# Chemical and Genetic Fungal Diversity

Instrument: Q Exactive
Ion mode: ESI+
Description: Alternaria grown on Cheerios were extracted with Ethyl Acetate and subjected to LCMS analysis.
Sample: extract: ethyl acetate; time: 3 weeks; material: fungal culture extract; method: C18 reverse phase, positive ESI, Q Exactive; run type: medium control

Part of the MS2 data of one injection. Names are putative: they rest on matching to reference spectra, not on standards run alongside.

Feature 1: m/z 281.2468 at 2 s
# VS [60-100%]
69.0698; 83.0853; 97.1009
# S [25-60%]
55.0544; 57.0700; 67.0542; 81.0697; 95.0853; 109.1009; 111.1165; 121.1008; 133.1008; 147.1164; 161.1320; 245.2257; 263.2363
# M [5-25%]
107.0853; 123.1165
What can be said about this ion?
Ion formula C18H33O2+; adduct and structure open.
Peaks: m/z 55.0544 C4H7+; m/z 57.0700 C4H9+; m/z 67.0542 C5H7+; m/z 69.0698 C5H9+; m/z 81.0697 C6H9+; m/z 83.0853 C6H11+ loss of C12H22O2; m/z 95.0853 C7H11+ loss of C11H22O2; m/z 97.1009 C7H13+ loss of C11H20O2; m/z 107.0853 C8H11+ loss of C10H22O2; m/z 109.1009 C8H13+ loss of C10H20O2; m/z 111.1165 C8H15+ loss of C10H18O2; m/z 121.1008 C9H13+ loss of C9H20O2; m/z 123.1165 C9H15+ loss of C9H18O2; m/z 133.1008 C10H13+ loss of C8H20O2; m/z 147.1164 C11H15+ loss of C7H18O2; m/z 245.2257 C18H29+ loss of 2 H2O; m/z 263.2363 C18H31O+ loss of H2O

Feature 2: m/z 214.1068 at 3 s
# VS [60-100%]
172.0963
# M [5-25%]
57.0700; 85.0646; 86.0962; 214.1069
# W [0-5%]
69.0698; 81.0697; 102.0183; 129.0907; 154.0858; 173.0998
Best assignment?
Ion formula C10H16NO4+; adduct and structure open.
Peaks: m/z 57.0700 C4H9+ loss of C6H7NO4; m/z 85.0646 C5H9O+ loss of C5H7NO3; m/z 86.0962 C5H12N+ loss of C5H4O4; m/z 172.0963 C8H14NO3+ loss of C2H2O; m/z 214.1069 precursor

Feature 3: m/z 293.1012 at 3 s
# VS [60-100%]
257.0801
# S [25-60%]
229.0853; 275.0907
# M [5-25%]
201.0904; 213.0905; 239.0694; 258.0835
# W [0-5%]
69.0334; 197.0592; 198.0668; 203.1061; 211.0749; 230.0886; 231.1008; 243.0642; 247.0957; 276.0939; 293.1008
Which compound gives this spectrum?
Level 2: Altenuene | C15H16O6 | [M+H]+ | COc1cc(O)c2c(c1)C1=CC(O)C(O)CC1(C)OC2=O. Class: Benzopyrans.
Peaks: m/z 69.0334 C4H5O+; m/z 197.0592 C13H9O2+ loss of C2H8O4; m/z 201.0904 C13H13O2+ loss of C2H4O4; m/z 203.1061 C13H15O2+ loss of C2H2O4; m/z 211.0749 C14H11O2+ loss of CH6O4; m/z 213.0905 C14H13O2+ loss of CH4O4; m/z 229.0853 C14H13O3+ loss of CH2O2 + H2O; m/z 231.1008 C14H15O3+ loss of CH2O3; m/z 239.0694 C15H11O3+ loss of 3 H2O; m/z 257.0801 C15H13O4+ loss of 2 H2O; m/z 275.0907 C15H15O5+ loss of H2O; m/z 293.1008 precursor

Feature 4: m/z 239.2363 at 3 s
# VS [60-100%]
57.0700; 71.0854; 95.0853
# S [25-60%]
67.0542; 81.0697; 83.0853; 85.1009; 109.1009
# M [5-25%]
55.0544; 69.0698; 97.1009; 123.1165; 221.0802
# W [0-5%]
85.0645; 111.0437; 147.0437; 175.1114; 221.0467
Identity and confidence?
Ion formula C16H31O+; adduct and structure open.
Peaks: m/z 55.0544 C4H7+ loss of C12H24O; m/z 57.0700 C4H9+ loss of C12H22O; m/z 67.0542 C5H7+ loss of C11H24O; m/z 69.0698 C5H9+ loss of C11H22O; m/z 71.0854 C5H11+ loss of C11H20O; m/z 81.0697 C6H9+ loss of C10H22O; m/z 83.0853 C6H11+ loss of C10H20O; m/z 85.1009 C6H13+ loss of C10H18O; m/z 95.0853 C7H11+ loss of C9H20O; m/z 97.1009 C7H13+ loss of C9H18O; m/z 109.1009 C8H13+ loss of C8H18O; m/z 123.1165 C9H15+ loss of C7H16O

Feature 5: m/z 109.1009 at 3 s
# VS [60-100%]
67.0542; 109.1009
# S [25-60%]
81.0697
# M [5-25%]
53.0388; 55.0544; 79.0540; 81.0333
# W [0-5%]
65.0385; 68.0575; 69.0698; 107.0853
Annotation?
Ion formula C8H13+; adduct and structure open.
Peaks: m/z 53.0388 C4H5+ loss of C4H8; m/z 55.0544 C4H7+ loss of C4H6; m/z 67.0542 C5H7+ loss of C3H6; m/z 79.0540 C6H7+ loss of C2H6; m/z 81.0697 C6H9+ loss of C2H4; m/z 109.1009 precursor

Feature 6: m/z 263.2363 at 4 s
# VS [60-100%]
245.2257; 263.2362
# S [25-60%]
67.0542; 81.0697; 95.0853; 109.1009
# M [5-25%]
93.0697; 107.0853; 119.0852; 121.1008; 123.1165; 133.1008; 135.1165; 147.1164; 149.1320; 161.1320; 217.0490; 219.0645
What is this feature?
Ion formula C18H31O+; adduct and structure open. Class: Fatty Acyls.
Peaks: m/z 67.0542 C5H7+ loss of C13H24O; m/z 81.0697 C6H9+ loss of C12H22O; m/z 93.0697 C7H9+ loss of C11H22O; m/z 95.0853 C7H11+ loss of C11H20O; m/z 107.0853 C8H11+ loss of C10H20O; m/z 109.1009 C8H13+ loss of C10H18O; m/z 119.0852 C9H11+ loss of C9H20O; m/z 121.1008 C9H13+ loss of C9H18O; m/z 123.1165 C9H15+ loss of C9H16O; m/z 133.1008 C10H13+ loss of C8H18O; m/z 135.1165 C10H15+ loss of C8H16O; m/z 147.1164 C11H15+ loss of C7H16O; m/z 149.1320 C11H17+ loss of C7H14O; m/z 161.1320 C12H17+ loss of C6H14O; m/z 245.2257 C18H29+ loss of H2O; m/z 263.2362 precursor

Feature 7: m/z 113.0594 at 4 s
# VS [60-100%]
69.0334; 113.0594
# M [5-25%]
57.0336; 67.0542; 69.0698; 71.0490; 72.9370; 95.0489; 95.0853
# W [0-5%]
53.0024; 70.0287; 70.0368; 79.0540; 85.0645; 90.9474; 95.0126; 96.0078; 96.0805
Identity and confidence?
Ion formula C6H9O2+; adduct and structure open.
Peaks: m/z 57.0336 C3H5O+ loss of C3H4O; m/z 67.0542 C5H7+ loss of CH2O2; m/z 69.0334 C4H5O+ loss of C2H4O; m/z 69.0698 C5H9+ loss of CO2; m/z 71.0490 C4H7O+ loss of C2H2O; m/z 85.0645 C5H9O+ loss of CO; m/z 95.0489 C6H7O+ loss of H2O; m/z 113.0594 precursor
Possible structures for C6H10O3 [M+H-H2O]+ (probability): 0.14 (Hydroxyethyl)methacrylate, C=C(C)C(=O)OCCO; 0.86 none of these

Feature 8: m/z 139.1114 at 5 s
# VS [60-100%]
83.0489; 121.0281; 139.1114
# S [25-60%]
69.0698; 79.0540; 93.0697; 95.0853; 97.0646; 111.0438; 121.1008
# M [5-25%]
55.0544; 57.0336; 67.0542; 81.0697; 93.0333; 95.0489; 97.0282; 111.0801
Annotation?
Ion formula C9H15O+; adduct and structure open.
Peaks: m/z 55.0544 C4H7+ loss of C5H8O; m/z 57.0336 C3H5O+ loss of C6H10; m/z 67.0542 C5H7+ loss of C4H8O; m/z 69.0698 C5H9+ loss of C4H6O; m/z 79.0540 C6H7+ loss of C3H8O; m/z 81.0697 C6H9+ loss of C3H6O; m/z 83.0489 C5H7O+ loss of C4H8; m/z 93.0697 C7H9+ loss of C2H6O; m/z 95.0489 C6H7O+ loss of C3H8; m/z 95.0853 C7H11+ loss of C2H4O; m/z 97.0646 C6H9O+ loss of C3H6; m/z 111.0801 C7H11O+ loss of C2H4; m/z 121.1008 C9H13+ loss of H2O; m/z 139.1114 precursor
Possible structures for C9H14O [M+H]+ (probability): 0.25 2,4-Nonadienal, CCCCC=CC=CC=O; 0.75 none of these

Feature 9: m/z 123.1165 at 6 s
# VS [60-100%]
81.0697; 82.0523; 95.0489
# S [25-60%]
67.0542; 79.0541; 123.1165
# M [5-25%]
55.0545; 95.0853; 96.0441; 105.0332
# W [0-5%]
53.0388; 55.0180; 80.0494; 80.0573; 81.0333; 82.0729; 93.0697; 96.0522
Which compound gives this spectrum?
Ion formula C9H15+; adduct and structure open.
Peaks: m/z 55.0545 C4H7+ loss of C5H8; m/z 67.0542 C5H7+ loss of C4H8; m/z 79.0541 C6H7+ loss of C3H8; m/z 81.0697 C6H9+ loss of C3H6; m/z 95.0853 C7H11+ loss of C2H4; m/z 123.1165 precursor

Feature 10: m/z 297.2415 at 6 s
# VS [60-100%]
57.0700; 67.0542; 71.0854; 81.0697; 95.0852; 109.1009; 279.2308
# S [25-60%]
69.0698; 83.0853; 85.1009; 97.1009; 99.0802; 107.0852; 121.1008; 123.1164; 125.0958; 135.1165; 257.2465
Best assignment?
Ion formula C18H33O3+; adduct and structure open.
Peaks: m/z 57.0700 C4H9+; m/z 67.0542 C5H7+; m/z 69.0698 C5H9+; m/z 71.0854 C5H11+; m/z 81.0697 C6H9+; m/z 83.0853 C6H11+; m/z 85.1009 C6H13+; m/z 95.0852 C7H11+; m/z 97.1009 C7H13+; m/z 99.0802 C6H11O+ loss of C12H22O2; m/z 107.0852 C8H11+ loss of C10H22O3; m/z 109.1009 C8H13+ loss of C10H20O3; m/z 121.1008 C9H13+ loss of C9H20O3; m/z 123.1164 C9H15+ loss of C9H18O3; m/z 125.0958 C8H13O+ loss of C10H20O2; m/z 135.1165 C10H15+ loss of C8H18O3; m/z 279.2308 C18H31O2+ loss of H2O

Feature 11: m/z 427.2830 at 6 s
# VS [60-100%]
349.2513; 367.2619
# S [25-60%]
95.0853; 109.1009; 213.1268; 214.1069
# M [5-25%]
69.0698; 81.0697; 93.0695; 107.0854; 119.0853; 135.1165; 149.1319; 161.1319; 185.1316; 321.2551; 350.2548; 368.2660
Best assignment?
Ion formula C27H39O4+; adduct and structure open.
Peaks: m/z 69.0698 C5H9+; m/z 81.0697 C6H9+; m/z 93.0695 C7H9+; m/z 95.0853 C7H11+; m/z 107.0854 C8H11+; m/z 109.1009 C8H13+; m/z 119.0853 C9H11+; m/z 135.1165 C10H15+; m/z 149.1319 C11H17+; m/z 161.1319 C12H17+; m/z 185.1316 C14H17+; m/z 213.1268 C15H17O+; m/z 349.2513 C25H33O+ loss of C2H6O3; m/z 367.2619 C25H35O2+ loss of C2H4O2

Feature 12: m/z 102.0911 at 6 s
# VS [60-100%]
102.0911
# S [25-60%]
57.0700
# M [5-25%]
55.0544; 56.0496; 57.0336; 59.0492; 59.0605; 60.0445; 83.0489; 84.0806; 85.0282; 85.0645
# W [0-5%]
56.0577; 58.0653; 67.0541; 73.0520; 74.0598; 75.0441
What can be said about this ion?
Ion formula C5H12NO+; adduct and structure open.
Peaks: m/z 55.0544 C4H7+ loss of CH5NO; m/z 56.0496 C3H6N+ loss of C2H6O; m/z 57.0336 C3H5O+ loss of C2H7N; m/z 57.0700 C4H9+ loss of CH3NO; m/z 58.0653 C3H8N+ loss of C2H4O; m/z 59.0492 C3H7O+ loss of C2H5N; m/z 60.0445 C2H6NO+ loss of C3H6; m/z 67.0541 C5H7+ loss of H2O + NH3; m/z 74.0598 C3H8NO+ loss of C2H4; m/z 84.0806 C5H10N+ loss of H2O; m/z 85.0645 C5H9O+ loss of NH3; m/z 102.0911 precursor

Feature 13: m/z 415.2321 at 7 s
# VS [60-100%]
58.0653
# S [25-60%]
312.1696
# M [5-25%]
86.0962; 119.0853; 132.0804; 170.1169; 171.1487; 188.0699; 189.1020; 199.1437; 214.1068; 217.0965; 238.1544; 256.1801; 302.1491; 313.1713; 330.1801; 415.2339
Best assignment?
[M+H]+ of C22H30N4O4. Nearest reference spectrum Tentoxin, CC(C)CC1NC(=O)C(C)N(C)C(=O)CNC(=O)C(=Cc2ccccc2)N(C)C1=O; the fit is partial, so an isomer is as likely. Belongs to Organic acids and derivatives / Carboxylic acids and derivatives.
Peaks: m/z 58.0653 C3H8N+; m/z 86.0962 C5H12N+; m/z 132.0804 C9H10N+; m/z 171.1487 C9H19N2O+; m/z 188.0699 C11H10NO2+; m/z 189.1020 C11H13N2O+; m/z 199.1437 C10H19N2O2+; m/z 217.0965 C12H13N2O2+ loss of C10H18N2O2; m/z 238.1544 C12H20N3O2+ loss of C10H11NO2; m/z 256.1801 C16H22N3+ loss of C6H9NO4; m/z 302.1491 C16H20N3O3+ loss of C6H11NO; m/z 312.1696 C18H22N3O2+ loss of C4H9NO2; m/z 330.1801 C18H24N3O3+ loss of C4H7NO; m/z 415.2339 precursor

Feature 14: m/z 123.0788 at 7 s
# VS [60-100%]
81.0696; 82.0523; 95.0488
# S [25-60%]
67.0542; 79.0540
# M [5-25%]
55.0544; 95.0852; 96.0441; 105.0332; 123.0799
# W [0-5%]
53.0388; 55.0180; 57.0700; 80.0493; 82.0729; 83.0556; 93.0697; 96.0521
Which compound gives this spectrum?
Ion formula C8H11O+; adduct and structure open.
Peaks: m/z 55.0544 C4H7+ loss of C4H4O; m/z 67.0542 C5H7+ loss of C3H4O; m/z 79.0540 C6H7+ loss of C2H4O; m/z 81.0696 C6H9+ loss of C2H2O; m/z 95.0488 C6H7O+ loss of C2H4; m/z 95.0852 C7H11+ loss of CO; m/z 123.0799 precursor

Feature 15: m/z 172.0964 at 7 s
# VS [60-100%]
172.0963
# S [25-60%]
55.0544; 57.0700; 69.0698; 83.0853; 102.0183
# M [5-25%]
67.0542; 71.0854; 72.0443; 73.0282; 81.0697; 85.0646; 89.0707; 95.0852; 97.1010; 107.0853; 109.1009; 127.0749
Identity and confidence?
Ion formula C8H14NO3+; adduct and structure open.
Peaks: m/z 55.0544 C4H7+ loss of C4H7NO3; m/z 57.0700 C4H9+ loss of C4H5NO3; m/z 67.0542 C5H7+ loss of C3H7NO3; m/z 69.0698 C5H9+ loss of C3H5NO3; m/z 71.0854 C5H11+ loss of C3H3NO3; m/z 72.0443 C3H6NO+ loss of C5H8O2; m/z 73.0282 C3H5O2+ loss of C5H9NO; m/z 81.0697 C6H9+ loss of C2H5NO3; m/z 83.0853 C6H11+ loss of C2H3NO3; m/z 85.0646 C5H9O+ loss of C3H5NO2; m/z 95.0852 C7H11+ loss of CH3NO3; m/z 97.1010 C7H13+ loss of CHNO3; m/z 102.0183 C3H4NO3+ loss of C5H10; m/z 127.0749 C7H11O2+ loss of CH3NO; m/z 172.0963 precursor

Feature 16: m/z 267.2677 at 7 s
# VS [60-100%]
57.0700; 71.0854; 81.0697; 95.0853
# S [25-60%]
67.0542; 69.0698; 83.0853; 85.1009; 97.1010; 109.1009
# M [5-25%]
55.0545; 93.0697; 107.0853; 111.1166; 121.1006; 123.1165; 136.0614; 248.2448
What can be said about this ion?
C18H35O+; most likely C18H34O as [M+H]+. No structure assigned.
Peaks: m/z 55.0545 C4H7+; m/z 57.0700 C4H9+; m/z 67.0542 C5H7+; m/z 69.0698 C5H9+ loss of C13H26O; m/z 71.0854 C5H11+ loss of C13H24O; m/z 81.0697 C6H9+ loss of C12H26O; m/z 83.0853 C6H11+ loss of C12H24O; m/z 85.1009 C6H13+ loss of C12H22O; m/z 93.0697 C7H9+ loss of C11H26O; m/z 95.0853 C7H11+ loss of C11H24O; m/z 97.1010 C7H13+ loss of C11H22O; m/z 107.0853 C8H11+ loss of C10H24O; m/z 109.1009 C8H13+ loss of C10H22O; m/z 111.1166 C8H15+ loss of C10H20O; m/z 121.1006 C9H13+ loss of C9H22O; m/z 123.1165 C9H15+ loss of C9H20O
Possible structures for C18H34O [M+H]+ (probability): 0.05 octadec-1-yn-3-ol, C#CC(O)CCCCCCCCCCCCCCC; 0.05 octadec-1-en-5-one, C=CCCC(=O)CCCCCCCCCCCCC; 0.04 octadec-17-en-6-one, C=CCCCCCCCCCCC(=O)CCCCC; 0.86 none of these

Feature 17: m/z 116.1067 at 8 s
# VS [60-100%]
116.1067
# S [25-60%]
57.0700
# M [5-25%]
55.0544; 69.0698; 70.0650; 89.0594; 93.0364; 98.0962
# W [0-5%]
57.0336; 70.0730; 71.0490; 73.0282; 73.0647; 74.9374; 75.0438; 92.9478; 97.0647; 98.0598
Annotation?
Ion formula C6H14NO+; adduct and structure open.
Peaks: m/z 55.0544 C4H7+ loss of C2H7NO; m/z 57.0336 C3H5O+ loss of C3H9N; m/z 57.0700 C4H9+ loss of C2H5NO; m/z 69.0698 C5H9+ loss of CH5NO; m/z 70.0650 C4H8N+ loss of C2H6O; m/z 71.0490 C4H7O+ loss of C2H7N; m/z 73.0647 C4H9O+ loss of C2H5N; m/z 98.0962 C6H12N+ loss of H2O; m/z 116.1067 precursor

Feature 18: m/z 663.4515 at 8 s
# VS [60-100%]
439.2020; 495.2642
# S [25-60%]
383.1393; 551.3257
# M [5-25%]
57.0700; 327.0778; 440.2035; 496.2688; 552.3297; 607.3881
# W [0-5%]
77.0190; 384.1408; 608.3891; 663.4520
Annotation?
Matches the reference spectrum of Tris(2,4-di-tert-butylphenyl)phosphate. Formula C42H63O4P, ion [M+H]+, structure CC(C)(C)c1ccc(OP(=O)(Oc2ccc(C(C)(C)C)cc2C(C)(C)C)Oc2ccc(C(C)(C)C)cc2C(C)(C)C)c(C(C)(C)C)c1. Belongs to Organic acids and derivatives / Organic phosphoric acids and derivatives.
Peaks: m/z 327.0778 C18H16O4P+; m/z 383.1393 C22H24O4P+; m/z 439.2020 C26H32O4P+; m/z 495.2642 C30H40O4P+ loss of C12H24; m/z 551.3257 C34H48O4P+ loss of C8H16; m/z 607.3881 C38H56O4P+ loss of C4H8; m/z 663.4520 precursor

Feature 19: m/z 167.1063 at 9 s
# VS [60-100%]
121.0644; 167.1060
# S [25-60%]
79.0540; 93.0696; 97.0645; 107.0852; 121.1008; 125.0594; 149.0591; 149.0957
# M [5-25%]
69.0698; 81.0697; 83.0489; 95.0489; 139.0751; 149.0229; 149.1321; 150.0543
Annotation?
Ion formula C10H15O2+; adduct and structure open.
Peaks: m/z 69.0698 C5H9+ loss of C5H6O2; m/z 79.0540 C6H7+ loss of C4H8O2; m/z 81.0697 C6H9+ loss of C4H6O2; m/z 83.0489 C5H7O+ loss of C5H8O; m/z 93.0696 C7H9+ loss of C3H6O2; m/z 95.0489 C6H7O+ loss of C4H8O; m/z 97.0645 C6H9O+ loss of C4H6O; m/z 107.0852 C8H11+ loss of C2H4O2; m/z 121.0644 C8H9O+ loss of C2H6O; m/z 121.1008 C9H13+ loss of CH2O2; m/z 125.0594 C7H9O2+ loss of C3H6; m/z 139.0751 C8H11O2+ loss of C2H4; m/z 149.0957 C10H13O+ loss of H2O; m/z 167.1060 precursor

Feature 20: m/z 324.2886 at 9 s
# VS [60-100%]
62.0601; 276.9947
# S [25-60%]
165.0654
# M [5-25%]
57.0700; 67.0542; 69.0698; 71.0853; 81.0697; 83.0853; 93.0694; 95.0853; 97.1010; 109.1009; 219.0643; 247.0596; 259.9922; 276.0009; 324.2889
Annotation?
NAE 18:2, C20H37NO2, [M+H]+; N-acylethanolamine by its class-specific fragments.
Peaks: m/z 57.0700 C4H9+; m/z 62.0601 C2H8NO+; m/z 67.0542 C5H7+; m/z 69.0698 C5H9+; m/z 71.0853 C5H11+; m/z 81.0697 C6H9+; m/z 83.0853 C6H11+; m/z 93.0694 C7H9+; m/z 95.0853 C7H11+; m/z 97.1010 C7H13+; m/z 109.1009 C8H13+; m/z 324.2889 precursor

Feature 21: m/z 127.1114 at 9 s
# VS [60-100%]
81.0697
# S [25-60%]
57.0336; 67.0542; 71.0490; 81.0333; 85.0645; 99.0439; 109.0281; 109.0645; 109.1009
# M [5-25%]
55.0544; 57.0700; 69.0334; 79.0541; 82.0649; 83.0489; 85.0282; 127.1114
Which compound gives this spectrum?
C8H15O+; most likely C8H14O as [M+H]+. No structure assigned.
Peaks: m/z 55.0544 C4H7+ loss of C4H8O; m/z 57.0336 C3H5O+ loss of C5H10; m/z 57.0700 C4H9+ loss of C4H6O; m/z 67.0542 C5H7+ loss of C3H8O; m/z 69.0334 C4H5O+ loss of C4H10; m/z 71.0490 C4H7O+ loss of C4H8; m/z 79.0541 C6H7+ loss of C2H8O; m/z 81.0697 C6H9+ loss of C2H6O; m/z 83.0489 C5H7O+ loss of C3H8; m/z 85.0645 C5H9O+ loss of C3H6; m/z 109.1009 C8H13+ loss of H2O; m/z 127.1114 precursor

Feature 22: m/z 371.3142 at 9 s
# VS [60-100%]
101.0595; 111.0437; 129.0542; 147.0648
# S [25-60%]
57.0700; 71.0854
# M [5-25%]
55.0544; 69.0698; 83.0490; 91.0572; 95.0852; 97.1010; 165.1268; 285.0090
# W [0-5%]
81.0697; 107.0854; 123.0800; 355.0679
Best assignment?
[M+H]+ of C22H42O4. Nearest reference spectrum Di(2-ethylhexyl) adipate, CCCCC(CC)COC(=O)CCCCC(=O)OCC(CC)CCCC; the fit is partial, so an isomer is as likely.
Peaks: m/z 55.0544 C4H7+; m/z 57.0700 C4H9+; m/z 71.0854 C5H11+; m/z 83.0490 C5H7O+; m/z 101.0595 C5H9O2+; m/z 111.0437 C6H7O2+; m/z 129.0542 C6H9O3+; m/z 147.0648 C6H11O4+

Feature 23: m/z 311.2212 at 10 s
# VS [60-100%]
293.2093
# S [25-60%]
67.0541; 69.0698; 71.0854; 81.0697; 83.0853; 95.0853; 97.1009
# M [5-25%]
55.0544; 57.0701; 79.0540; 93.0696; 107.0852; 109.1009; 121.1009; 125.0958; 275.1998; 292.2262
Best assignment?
Ion formula C18H31O4+; adduct and structure open.
Peaks: m/z 55.0544 C4H7+; m/z 57.0701 C4H9+; m/z 67.0541 C5H7+; m/z 69.0698 C5H9+; m/z 71.0854 C5H11+; m/z 79.0540 C6H7+; m/z 81.0697 C6H9+; m/z 83.0853 C6H11+; m/z 93.0696 C7H9+; m/z 95.0853 C7H11+; m/z 97.1009 C7H13+; m/z 107.0852 C8H11+; m/z 109.1009 C8H13+; m/z 121.1009 C9H13+ loss of C9H18O4; m/z 125.0958 C8H13O+ loss of C10H18O3; m/z 275.1998 C18H27O2+ loss of 2 H2O; m/z 293.2093 C18H29O3+ loss of H2O

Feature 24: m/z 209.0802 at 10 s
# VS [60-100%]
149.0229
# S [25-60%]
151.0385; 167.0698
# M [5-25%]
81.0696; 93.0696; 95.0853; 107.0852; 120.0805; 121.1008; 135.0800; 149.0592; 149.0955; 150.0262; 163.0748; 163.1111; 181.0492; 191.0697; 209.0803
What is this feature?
Ion formula C11H13O4+; adduct and structure open. Possibly formed in the source.
Peaks: m/z 81.0696 C6H9+ loss of C5H4O4; m/z 93.0696 C7H9+ loss of C4H4O4; m/z 95.0853 C7H11+ loss of C4H2O4; m/z 107.0852 C8H11+ loss of C3H2O4; m/z 121.1008 C9H13+ loss of C2O4; m/z 135.0800 C9H11O+ loss of C2H2O3; m/z 149.0229 C8H5O3+ loss of C3H8O; m/z 149.0592 C9H9O2+ loss of C2H4O2; m/z 151.0385 C8H7O3+ loss of C3H6O; m/z 163.0748 C10H11O2+ loss of CH2O2; m/z 167.0698 C9H11O3+ loss of C2H2O; m/z 181.0492 C9H9O4+ loss of C2H4; m/z 191.0697 C11H11O3+ loss of H2O; m/z 209.0803 precursor

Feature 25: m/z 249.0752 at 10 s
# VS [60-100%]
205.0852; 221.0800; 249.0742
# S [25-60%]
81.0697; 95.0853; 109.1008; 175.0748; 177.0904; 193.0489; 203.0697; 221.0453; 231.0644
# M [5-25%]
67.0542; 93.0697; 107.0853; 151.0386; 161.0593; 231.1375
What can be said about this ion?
Ion formula C13H13O5+; adduct and structure open.
Peaks: m/z 67.0542 C5H7+ loss of C8H6O5; m/z 81.0697 C6H9+ loss of C7H4O5; m/z 93.0697 C7H9+ loss of C6H4O5; m/z 151.0386 C8H7O3+ loss of C5H6O2; m/z 161.0593 C10H9O2+ loss of C3H4O3; m/z 175.0748 C11H11O2+ loss of C2H2O3; m/z 177.0904 C11H13O2+ loss of C2O3; m/z 193.0489 C10H9O4+ loss of C3H4O; m/z 203.0697 C12H11O3+ loss of CH2O2; m/z 205.0852 C12H13O3+ loss of CO2; m/z 221.0800 C12H13O4+ loss of CO; m/z 231.0644 C13H11O4+ loss of H2O; m/z 249.0742 precursor

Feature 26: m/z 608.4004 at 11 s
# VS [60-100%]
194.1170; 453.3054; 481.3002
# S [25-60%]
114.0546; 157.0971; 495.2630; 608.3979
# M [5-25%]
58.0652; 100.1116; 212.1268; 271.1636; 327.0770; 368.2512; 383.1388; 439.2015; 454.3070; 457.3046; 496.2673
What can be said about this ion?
C31H54N5O7+; most likely C31H53N5O7 as [M+H]+. No structure assigned.
Peaks: m/z 58.0652 C3H8N+; m/z 100.1116 C6H14N+; m/z 114.0546 C5H8NO2+; m/z 157.0971 C7H13N2O2+; m/z 194.1170 C11H16NO2+; m/z 212.1268 C11H18NO3+; m/z 271.1636 C13H23N2O4+; m/z 453.3054 C23H41N4O5+ loss of C8H13NO2; m/z 457.3046 C27H41N2O4+ loss of C4H13N3O3; m/z 481.3002 C24H41N4O6+ loss of C7H13NO; m/z 608.3979 precursor
Possible structures for C31H53N5O7 [M+H]+ (probability): 0.07 CCC(C)C1NC(=O)C2CCCN2C(=O)C(C(C)CC)OC(=O)CCNC(=O)C(C)N(C)C(=O)C(C(C)CC)N(C)C1=O; 0.06 CCC(C)C1N=C(O)C2CCCN2C(=O)C(CC(C)C)OC(=O)CCN=C(O)C(C)N(C)C(=O)C(C(C)CC)N(C)C1=O; 0.87 none of these

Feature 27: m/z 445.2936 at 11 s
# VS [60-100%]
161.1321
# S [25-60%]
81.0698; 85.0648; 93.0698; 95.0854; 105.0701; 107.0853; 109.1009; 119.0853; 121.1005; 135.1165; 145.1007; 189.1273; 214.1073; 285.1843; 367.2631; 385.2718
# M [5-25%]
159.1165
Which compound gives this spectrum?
C27H41O5+; most likely C27H40O5 as [M+H]+. No structure assigned.
Peaks: m/z 81.0698 C6H9+; m/z 85.0648 C5H9O+; m/z 93.0698 C7H9+; m/z 95.0854 C7H11+; m/z 105.0701 C8H9+; m/z 107.0853 C8H11+; m/z 109.1009 C8H13+; m/z 119.0853 C9H11+; m/z 121.1005 C9H13+; m/z 135.1165 C10H15+; m/z 145.1007 C11H13+; m/z 159.1165 C12H15+; m/z 161.1321 C12H17+; m/z 189.1273 C13H17O+; m/z 285.1843 C19H25O2+ loss of C8H16O3; m/z 367.2631 C25H35O2+ loss of C2H6O3; m/z 385.2718 C25H37O3+ loss of C2H4O2
Possible structures for C27H40O5 [M+H]+ (probability): 0.09 CC1COC2(OC3CC4C5CCC6CC(O)CCC6(C)C5CC(=O)C4(C)C3C2C)C(=O)C1; 0.06 CC1COC2(OC3CC4C5CC(=O)C6CC(O)CCC6(C)C5CCC4(C)C3C2C)C(=O)C1; 0.04 CC(=O)OC1CCC2(C)C3CCC4(C)C(CC5CCCCC54C(C)=O)C3CC(=O)C2(O)C1; 0.04 COC(=O)CCC(C)C1CCC2C3CCC4CC(OC(C)=O)CCC4(C)C3=CC(=O)C12C; 0.77 none of these

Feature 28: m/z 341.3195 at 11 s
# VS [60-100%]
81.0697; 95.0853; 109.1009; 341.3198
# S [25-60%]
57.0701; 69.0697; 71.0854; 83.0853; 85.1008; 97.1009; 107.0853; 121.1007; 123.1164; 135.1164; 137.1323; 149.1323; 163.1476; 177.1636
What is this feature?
Ion formula C25H41+; adduct and structure open.
Peaks: m/z 57.0701 C4H9+; m/z 69.0697 C5H9+; m/z 71.0854 C5H11+; m/z 81.0697 C6H9+; m/z 83.0853 C6H11+; m/z 85.1008 C6H13+; m/z 95.0853 C7H11+; m/z 97.1009 C7H13+; m/z 107.0853 C8H11+; m/z 109.1009 C8H13+; m/z 121.1007 C9H13+; m/z 123.1164 C9H15+; m/z 135.1164 C10H15+; m/z 137.1323 C10H17+; m/z 149.1323 C11H17+ loss of C14H24; m/z 163.1476 C12H19+ loss of C13H22; m/z 177.1636 C13H21+ loss of C12H20; m/z 341.3198 precursor

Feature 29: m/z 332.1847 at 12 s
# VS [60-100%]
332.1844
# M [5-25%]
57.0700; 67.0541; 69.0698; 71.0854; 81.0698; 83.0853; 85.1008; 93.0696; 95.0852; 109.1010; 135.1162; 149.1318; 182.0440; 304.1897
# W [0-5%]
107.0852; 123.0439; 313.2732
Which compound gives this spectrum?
Ion formula C19H26NO4+; adduct and structure open.
Peaks: m/z 57.0700 C4H9+; m/z 67.0541 C5H7+; m/z 69.0698 C5H9+; m/z 71.0854 C5H11+; m/z 81.0698 C6H9+; m/z 83.0853 C6H11+; m/z 85.1008 C6H13+; m/z 93.0696 C7H9+; m/z 95.0852 C7H11+; m/z 107.0852 C8H11+; m/z 109.1010 C8H13+; m/z 123.0439 C7H7O2+; m/z 135.1162 C10H15+ loss of C9H11NO4; m/z 149.1318 C11H17+ loss of C8H9NO4; m/z 182.0440 C8H8NO4+ loss of C11H18; m/z 304.1897 C18H26NO3+ loss of CO; m/z 332.1844 precursor
